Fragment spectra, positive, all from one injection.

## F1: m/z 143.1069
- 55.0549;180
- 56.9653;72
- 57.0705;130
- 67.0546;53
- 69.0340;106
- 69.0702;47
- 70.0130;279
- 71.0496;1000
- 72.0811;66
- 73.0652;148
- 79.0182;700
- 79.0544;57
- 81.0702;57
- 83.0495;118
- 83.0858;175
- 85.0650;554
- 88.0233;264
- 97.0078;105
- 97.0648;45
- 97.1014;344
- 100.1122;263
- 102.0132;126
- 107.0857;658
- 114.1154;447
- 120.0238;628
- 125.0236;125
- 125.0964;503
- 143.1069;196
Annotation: Composition C8H15O2+; not identified further. RT 1.7 min.
Peak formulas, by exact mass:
55.0549 = C4H7+ loss of C4H8O2
57.0705 = C4H9+ loss of C4H6O2
67.0546 = C5H7+ loss of C3H8O2
69.0340 = C4H5O+ loss of C4H10O
69.0702 = C5H9+ loss of C3H6O2
71.0496 = C4H7O+ loss of C4H8O
73.0652 = C4H9O+ loss of C4H6O
79.0544 = C6H7+ loss of C2H8O2
81.0702 = C6H9+ loss of C2H6O2
83.0495 = C5H7O+ loss of C3H8O
83.0858 = C6H11+ loss of C2H4O2
85.0650 = C5H9O+ loss of C3H6O
97.0648 = C6H9O+ loss of C2H6O
97.1014 = C7H13+ loss of CH2O2
107.0857 = C8H11+ loss of 2 H2O
125.0964 = C8H13O+ loss of H2O
143.1069 = precursor

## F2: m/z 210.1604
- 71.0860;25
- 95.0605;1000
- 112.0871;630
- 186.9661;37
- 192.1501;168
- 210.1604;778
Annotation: C11H20N3O+; most likely C11H19N3O as [M+H]+. No structure assigned. Class: Fatty Acyls. RT 1.9 min.
Peak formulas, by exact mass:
95.0605 = C5H7N2+
112.0871 = C5H10N3+ loss of C6H10O
192.1501 = C11H18N3+ loss of H2O
210.1604 = precursor

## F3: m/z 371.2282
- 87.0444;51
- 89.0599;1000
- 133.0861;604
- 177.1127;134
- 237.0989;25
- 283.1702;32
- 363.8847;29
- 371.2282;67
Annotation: [M+H]+ of C16H34O9: Octaethylene glycol, OCCOCCOCCOCCOCCOCCOCCOCCO. RT 3.9 min.
Ranked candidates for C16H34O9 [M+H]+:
Octaethylene glycol, OCCOCCOCCOCCOCCOCCOCCOCCO: 92%
none of these: 8%
Peak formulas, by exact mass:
87.0444 = C4H7O2+
89.0599 = C4H9O2+
133.0861 = C6H13O3+
177.1127 = C8H17O4+
371.2282 = precursor

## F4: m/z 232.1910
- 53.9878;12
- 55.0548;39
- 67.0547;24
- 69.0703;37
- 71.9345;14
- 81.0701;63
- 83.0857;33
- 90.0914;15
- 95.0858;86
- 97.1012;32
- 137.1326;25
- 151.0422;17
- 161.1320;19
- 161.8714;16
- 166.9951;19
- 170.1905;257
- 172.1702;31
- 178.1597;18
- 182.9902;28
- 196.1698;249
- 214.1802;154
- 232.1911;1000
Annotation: C12H26NO3+; most likely C12H25NO3 as [M+H]+. No structure assigned. RT 3.9 min.
Ranked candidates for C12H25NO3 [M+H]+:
12-amino-3-hydroxydodecanoic acid, NCCCCCCCCCC(O)CC(=O)O: 49%
none of these: 51%
Peak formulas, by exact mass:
55.0548 = C4H7+
67.0547 = C5H7+
69.0703 = C5H9+
81.0701 = C6H9+
83.0857 = C6H11+
90.0914 = C4H12NO+
95.0858 = C7H11+
97.1012 = C7H13+
137.1326 = C10H17+ loss of C2H9NO3
161.1320 = C12H17+ loss of H9NO3
170.1905 = C11H24N+ loss of CH2O3
172.1702 = C10H22NO+ loss of C2H4O2
178.1597 = C12H20N+ loss of 3 H2O
196.1698 = C12H22NO+ loss of 2 H2O
214.1802 = C12H24NO2+ loss of H2O
232.1911 = precursor

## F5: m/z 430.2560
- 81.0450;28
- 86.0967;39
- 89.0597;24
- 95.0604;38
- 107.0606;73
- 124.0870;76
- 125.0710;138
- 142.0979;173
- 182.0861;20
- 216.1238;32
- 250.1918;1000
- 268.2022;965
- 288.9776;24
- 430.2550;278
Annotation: C20H36N3O7+; most likely C20H35N3O7 as [M+H]+. No structure assigned. Class: Fatty Acyls. RT 4.1 min.
Ranked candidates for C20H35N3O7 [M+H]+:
CCCCCCCC(=O)NC(COC1OC(CO)C(O)C(O)C1O)Cc1cnc[nH]1 (in silico): 22%
none of these: 78%
Peak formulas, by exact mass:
107.0606 = C6H7N2+
124.0870 = C6H10N3+
125.0710 = C6H9N2O+
142.0979 = C6H12N3O+
250.1918 = C14H24N3O+
268.2022 = C14H26N3O2+
430.2550 = precursor

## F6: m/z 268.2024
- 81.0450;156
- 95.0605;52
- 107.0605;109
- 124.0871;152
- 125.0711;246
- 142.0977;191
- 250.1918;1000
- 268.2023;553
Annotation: Composition C14H26N3O2+; not identified further. Class: Fatty Acyls. RT 4.2 min.
Peak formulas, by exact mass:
81.0450 = C4H5N2+
95.0605 = C5H7N2+
107.0605 = C6H7N2+
124.0871 = C6H10N3+
125.0711 = C6H9N2O+
142.0977 = C6H12N3O+
250.1918 = C14H24N3O+ loss of H2O
268.2023 = precursor

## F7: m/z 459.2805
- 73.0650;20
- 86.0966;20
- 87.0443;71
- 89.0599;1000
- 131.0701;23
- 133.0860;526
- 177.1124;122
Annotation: [M+H]+ of C20H42O11: decaethylene glycol, OCCOCCOCCOCCOCCOCCOCCOCCOCCOCCO. Class: Organooxygen compounds. RT 4.6 min.
Ranked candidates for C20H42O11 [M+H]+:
decaethylene glycol, OCCOCCOCCOCCOCCOCCOCCOCCOCCOCCO: 91%
none of these: 9%
Peak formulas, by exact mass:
87.0443 = C4H7O2+
89.0599 = C4H9O2+
133.0860 = C6H13O3+
177.1124 = C8H17O4+

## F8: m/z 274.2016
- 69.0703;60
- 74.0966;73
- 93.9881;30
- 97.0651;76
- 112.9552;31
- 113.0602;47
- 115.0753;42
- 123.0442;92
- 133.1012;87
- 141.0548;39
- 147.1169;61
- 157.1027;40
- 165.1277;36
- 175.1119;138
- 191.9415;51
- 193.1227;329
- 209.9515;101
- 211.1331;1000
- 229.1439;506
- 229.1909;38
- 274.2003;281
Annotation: C14H28NO4+; most likely C14H24O4 as [M+NH4]+. No structure assigned. RT 4.7 min.
Ranked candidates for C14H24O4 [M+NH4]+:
CCOC(=O)CCCCCCCC1CCC(=O)O1 (in silico): 7%
ethyl 5-heptyl-2-oxooxolane-3-carboxylate, CCCCCCCC1CC(C(=O)OCC)C(=O)O1: 3%
none of these: 90%
Peak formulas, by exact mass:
69.0703 = C5H9+
97.0651 = C6H9O+
113.0602 = C6H9O2+
115.0753 = C6H11O2+
123.0442 = C7H7O2+
133.1012 = C10H13+
147.1169 = C11H15+
175.1119 = C12H15O+ loss of C2H13NO3
193.1227 = C12H17O2+ loss of C2H11NO2
211.1331 = C12H19O3+ loss of C2H9NO
229.1439 = C12H21O4+ loss of C2H7N
274.2003 = precursor

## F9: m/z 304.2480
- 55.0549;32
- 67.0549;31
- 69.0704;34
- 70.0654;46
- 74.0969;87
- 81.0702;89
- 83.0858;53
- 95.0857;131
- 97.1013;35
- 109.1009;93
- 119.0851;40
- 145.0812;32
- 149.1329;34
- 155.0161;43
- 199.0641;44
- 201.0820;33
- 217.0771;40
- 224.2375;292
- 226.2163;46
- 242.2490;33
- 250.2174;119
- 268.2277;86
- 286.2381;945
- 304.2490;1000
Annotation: C16H34NO4+; most likely C16H33NO4 as [M+H]+. No structure assigned. RT 4.8 min.
Peak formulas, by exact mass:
70.0654 = C4H8N+
74.0969 = C4H12N+
81.0702 = C6H9+
83.0858 = C6H11+
95.0857 = C7H11+
109.1009 = C8H13+
119.0851 = C9H11+
224.2375 = C15H30N+ loss of CH4O4
226.2163 = C14H28NO+ loss of C2H6O3
250.2174 = C16H28NO+ loss of 3 H2O
268.2277 = C16H30NO2+ loss of 2 H2O
286.2381 = C16H32NO3+ loss of H2O
304.2490 = precursor

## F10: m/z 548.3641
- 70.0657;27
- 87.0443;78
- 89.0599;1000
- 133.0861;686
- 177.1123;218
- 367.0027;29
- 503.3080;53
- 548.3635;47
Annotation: C24H54NO12+; most likely C24H50O12 as [M+NH4]+. No structure assigned. Class: Organooxygen compounds. RT 4.8 min.
Ranked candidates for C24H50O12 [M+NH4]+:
CCOCCOCCOCCOCCOCCOCCOCCOCCOCCOCCOCCO (in silico): 13%
none of these: 87%
Peak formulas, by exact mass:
87.0443 = C4H7O2+
89.0599 = C4H9O2+
133.0861 = C6H13O3+
177.1123 = C8H17O4+
503.3080 = C22H47O12+ loss of C2H7N
548.3635 = precursor

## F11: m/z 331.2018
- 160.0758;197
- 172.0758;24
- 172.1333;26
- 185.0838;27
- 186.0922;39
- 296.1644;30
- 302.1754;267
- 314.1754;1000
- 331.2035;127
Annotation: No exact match. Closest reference: Piperine, O=C(C=CC=Cc1ccc2c(c1)OCO2)N1CCCCC1 ([M+NH4]+ 303.1703), shifted by +28.0313 (+C2H4). Ion C19H27N2O3+, neutral C19H23NO3. RT 4.8 min.
Peak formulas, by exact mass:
160.0758 = C10H10NO+
172.0758 = C11H10NO+
186.0922 = C12H12NO+
296.1644 = C19H22NO2+ loss of H2O + NH3
302.1754 = C18H24NO3+ loss of CH3N
314.1754 = C19H24NO3+ loss of NH3
331.2035 = precursor

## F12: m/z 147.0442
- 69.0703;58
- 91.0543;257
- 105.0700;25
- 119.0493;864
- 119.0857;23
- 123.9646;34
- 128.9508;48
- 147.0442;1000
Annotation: Composition C9H7O2+; not identified further. RT 4.8 min.
Peak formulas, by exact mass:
91.0543 = C7H7+ loss of C2O2
119.0493 = C8H7O+ loss of CO
147.0442 = precursor

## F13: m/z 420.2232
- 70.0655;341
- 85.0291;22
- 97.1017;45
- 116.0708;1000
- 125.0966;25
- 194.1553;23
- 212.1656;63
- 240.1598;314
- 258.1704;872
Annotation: C19H34NO9+; most likely C19H33NO9 as [M+H]+. No structure assigned. Class: Fatty Acyls. RT 4.9 min.
Peak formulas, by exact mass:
70.0655 = C4H8N+
97.1017 = C7H13+
116.0708 = C5H10NO2+
212.1656 = C12H22NO2+
240.1598 = C13H22NO3+
258.1704 = C13H24NO4+

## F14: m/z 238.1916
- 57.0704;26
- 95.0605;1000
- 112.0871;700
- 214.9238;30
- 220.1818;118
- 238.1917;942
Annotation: C13H24N3O+; most likely C13H23N3O as [M+H]+. No structure assigned. Class: Fatty Acyls. RT 5.0 min.
Peak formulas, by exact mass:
95.0605 = C5H7N2+
112.0871 = C5H10N3+
220.1818 = C13H22N3+ loss of H2O
238.1917 = precursor

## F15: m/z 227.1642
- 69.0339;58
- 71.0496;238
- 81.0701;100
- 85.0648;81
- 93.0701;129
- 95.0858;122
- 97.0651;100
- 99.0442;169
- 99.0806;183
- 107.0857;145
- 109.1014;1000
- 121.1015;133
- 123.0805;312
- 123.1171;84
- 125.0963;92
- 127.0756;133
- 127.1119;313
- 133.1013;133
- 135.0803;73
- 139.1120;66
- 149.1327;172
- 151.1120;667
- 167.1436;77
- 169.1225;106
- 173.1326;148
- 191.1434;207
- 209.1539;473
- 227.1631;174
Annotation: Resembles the [M+H]+ spectrum of 7-methylidene-10-oxo-4-propan-2-ylundec-5-enoic acid (C=C(C=CC(CCC(=O)O)C(C)C)CCC(C)=O, m/z 253.1798); the precursor differs by -C2H2. So [M+H]+ of C13H22O3. The link is tentative. RT 5.1 min.
Peak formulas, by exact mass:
71.0496 = C4H7O+
81.0701 = C6H9+
85.0648 = C5H9O+
93.0701 = C7H9+
95.0858 = C7H11+
97.0651 = C6H9O+
99.0442 = C5H7O2+
107.0857 = C8H11+
109.1014 = C8H13+
123.0805 = C8H11O+
123.1171 = C9H15+
127.0756 = C7H11O2+
127.1119 = C8H15O+
133.1013 = C10H13+ loss of C3H10O3
139.1120 = C9H15O+ loss of C4H8O2
149.1327 = C11H17+ loss of C2H6O3
151.1120 = C10H15O+ loss of C3H8O2
167.1436 = C11H19O+ loss of C2H4O2
169.1225 = C10H17O2+ loss of C3H6O
173.1326 = C13H17+ loss of 3 H2O
191.1434 = C13H19O+ loss of 2 H2O
209.1539 = C13H21O2+ loss of H2O
227.1631 = precursor

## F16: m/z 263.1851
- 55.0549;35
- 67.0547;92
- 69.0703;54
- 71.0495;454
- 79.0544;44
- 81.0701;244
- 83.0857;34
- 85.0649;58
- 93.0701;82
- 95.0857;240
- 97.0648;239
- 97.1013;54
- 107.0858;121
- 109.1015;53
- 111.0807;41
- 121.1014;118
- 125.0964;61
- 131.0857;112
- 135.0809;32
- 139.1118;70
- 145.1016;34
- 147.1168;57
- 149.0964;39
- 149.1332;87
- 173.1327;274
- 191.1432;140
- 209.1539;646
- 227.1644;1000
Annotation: C13H27O5+; most likely C13H26O5 as [M+H]+. No structure assigned. RT 5.1 min.
Ranked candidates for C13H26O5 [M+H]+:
O=C(O)CCCCCCCC(O)C(O)CCCO (in silico): 12%
none of these: 88%
Peak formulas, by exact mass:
67.0547 = C5H7+
69.0703 = C5H9+
71.0495 = C4H7O+
79.0544 = C6H7+
81.0701 = C6H9+
85.0649 = C5H9O+
93.0701 = C7H9+
95.0857 = C7H11+
97.0648 = C6H9O+
97.1013 = C7H13+
107.0858 = C8H11+
109.1015 = C8H13+
111.0807 = C7H11O+
125.0964 = C8H13O+
131.0857 = C10H11+
139.1118 = C9H15O+
147.1168 = C11H15+
149.1332 = C11H17+
173.1327 = C13H17+ loss of H10O5
191.1432 = C13H19O+ loss of H8O4
209.1539 = C13H21O2+ loss of 3 H2O
227.1644 = C13H23O3+ loss of 2 H2O

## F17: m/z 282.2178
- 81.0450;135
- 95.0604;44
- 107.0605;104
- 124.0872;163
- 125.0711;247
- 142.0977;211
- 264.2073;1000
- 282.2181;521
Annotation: C15H28N3O2+; most likely C15H27N3O2 as [M+H]+. No structure assigned. RT 5.1 min.
Ranked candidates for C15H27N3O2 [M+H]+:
CCCCCCCCC(=O)NC(CO)Cc1cnc[nH]1 (in silico): 20%
none of these: 80%
Peak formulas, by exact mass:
81.0450 = C4H5N2+
95.0604 = C5H7N2+
107.0605 = C6H7N2+
124.0872 = C6H10N3+
125.0711 = C6H9N2O+
142.0977 = C6H12N3O+
264.2073 = C15H26N3O+ loss of H2O
282.2181 = precursor

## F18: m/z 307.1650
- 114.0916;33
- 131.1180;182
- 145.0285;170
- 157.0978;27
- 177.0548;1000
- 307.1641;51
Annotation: Neutral formula C16H22N2O4 ([M+H]+); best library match N-(4-acetamidobutyl)-3-(4-hydroxy-3-methoxyphenyl)prop-2-enamide, SMILES COc1cc(C=CC(=O)NCCCCNC(C)=O)ccc1O. Belongs to Phenylpropanoids and polyketides / Cinnamic acids and derivatives. RT 5.2 min.
Peak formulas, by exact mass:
114.0916 = C6H12NO+
131.1180 = C6H15N2O+
145.0285 = C9H5O2+
157.0978 = C7H13N2O2+
177.0548 = C10H9O3+ feruloyl acylium
307.1641 = precursor

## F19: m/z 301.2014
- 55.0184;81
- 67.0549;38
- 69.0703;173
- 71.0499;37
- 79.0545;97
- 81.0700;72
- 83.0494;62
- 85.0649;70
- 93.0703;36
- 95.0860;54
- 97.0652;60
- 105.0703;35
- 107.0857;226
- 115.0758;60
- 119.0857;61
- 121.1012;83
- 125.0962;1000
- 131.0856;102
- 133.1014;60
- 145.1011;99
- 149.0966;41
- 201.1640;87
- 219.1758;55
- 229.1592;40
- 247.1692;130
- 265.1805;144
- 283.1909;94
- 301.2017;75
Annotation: C16H29O5+; most likely C16H28O5 as [M+H]+. No structure assigned. RT 5.2 min.
Peak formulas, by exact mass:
55.0184 = C3H3O+
69.0703 = C5H9+
79.0545 = C6H7+
81.0700 = C6H9+
83.0494 = C5H7O+
85.0649 = C5H9O+
95.0860 = C7H11+
97.0652 = C6H9O+
107.0857 = C8H11+
115.0758 = C6H11O2+
119.0857 = C9H11+
125.0962 = C8H13O+
131.0856 = C10H11+
133.1014 = C10H13+
145.1011 = C11H13+
149.0966 = C10H13O+
201.1640 = C15H21+
229.1592 = C16H21O+ loss of H8O4
247.1692 = C16H23O2+ loss of 3 H2O
265.1805 = C16H25O3+ loss of 2 H2O
283.1909 = C16H27O4+ loss of H2O
301.2017 = precursor

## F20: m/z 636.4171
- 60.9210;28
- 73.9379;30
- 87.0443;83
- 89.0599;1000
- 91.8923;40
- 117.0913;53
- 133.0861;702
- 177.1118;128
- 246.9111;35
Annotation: C28H62NO14+; most likely C28H58O14 as [M+NH4]+. No structure assigned. Class: Organooxygen compounds. RT 5.2 min.
Ranked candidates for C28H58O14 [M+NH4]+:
CCOCCOCCOCCOCCOCCOCCOCCOCCOCCOCCOCCOCCOCCO: 19%
OCCOCCOCCOCCOCCOCCOCCCCOCCOCCOCCOCCOCCOCCO (in silico): 13%
none of these: 68%
Peak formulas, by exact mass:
87.0443 = C4H7O2+
89.0599 = C4H9O2+
117.0913 = C6H13O2+
133.0861 = C6H13O3+
177.1118 = C8H17O4+

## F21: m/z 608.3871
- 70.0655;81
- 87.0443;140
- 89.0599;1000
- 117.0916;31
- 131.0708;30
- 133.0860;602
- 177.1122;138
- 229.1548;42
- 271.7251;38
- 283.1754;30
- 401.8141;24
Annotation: [M+NH4]+ of C26H54O14: HO-PEG13-OH, OCCOCCOCCOCCOCCOCCOCCOCCOCCOCCOCCOCCOCCO. RT 5.3 min.
Ranked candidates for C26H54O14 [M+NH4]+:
HO-PEG13-OH, OCCOCCOCCOCCOCCOCCOCCOCCOCCOCCOCCOCCOCCO: 96%
none of these: 4%
Peak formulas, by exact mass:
87.0443 = C4H7O2+
89.0599 = C4H9O2+
133.0860 = C6H13O3+
177.1122 = C8H17O4+

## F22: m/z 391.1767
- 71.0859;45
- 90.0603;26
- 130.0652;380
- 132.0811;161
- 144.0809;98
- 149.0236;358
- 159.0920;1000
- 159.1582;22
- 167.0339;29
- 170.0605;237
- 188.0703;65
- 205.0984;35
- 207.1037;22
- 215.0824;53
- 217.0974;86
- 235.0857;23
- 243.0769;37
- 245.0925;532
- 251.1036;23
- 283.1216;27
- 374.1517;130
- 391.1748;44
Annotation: Putatively H-trp-trp-oh (C22H22N4O3, [M+H]+): NC(Cc1c[nH]c2ccccc12)C(=O)NC(Cc1c[nH]c2ccccc12)C(=O)O. Compound class: Organic acids and derivatives / Carboxylic acids and derivatives. RT 5.3 min.
Peak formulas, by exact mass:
71.0859 = C5H11+
130.0652 = C9H8N+ indolylmethyl (quinolinium)
132.0811 = C9H10N+
144.0809 = C10H10N+
149.0236 = C8H5O3+
159.0920 = C10H11N2+ tryptophan immonium
170.0605 = C11H8NO+
188.0703 = C11H10NO2+
205.0984 = C11H13N2O2+
215.0824 = C12H11N2O2+
217.0974 = C12H13N2O2+
243.0769 = C13H11N2O3+
245.0925 = C13H13N2O3+
374.1517 = C22H20N3O3+ loss of NH3
391.1748 = precursor

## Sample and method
Acquired on: Q Exactive
Study design: Common burger ingredients and whole burgers were extracted and profiled by untargeted LC-MS/MS to characterize the food metabolome of a typical human diet. Food types are compared, and two methanol-water ratios were used for some ingredients.
Extract: methanol-water 1:1
Material: Tomato
Method: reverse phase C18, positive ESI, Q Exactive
Data set: Burger ingredients common human diet
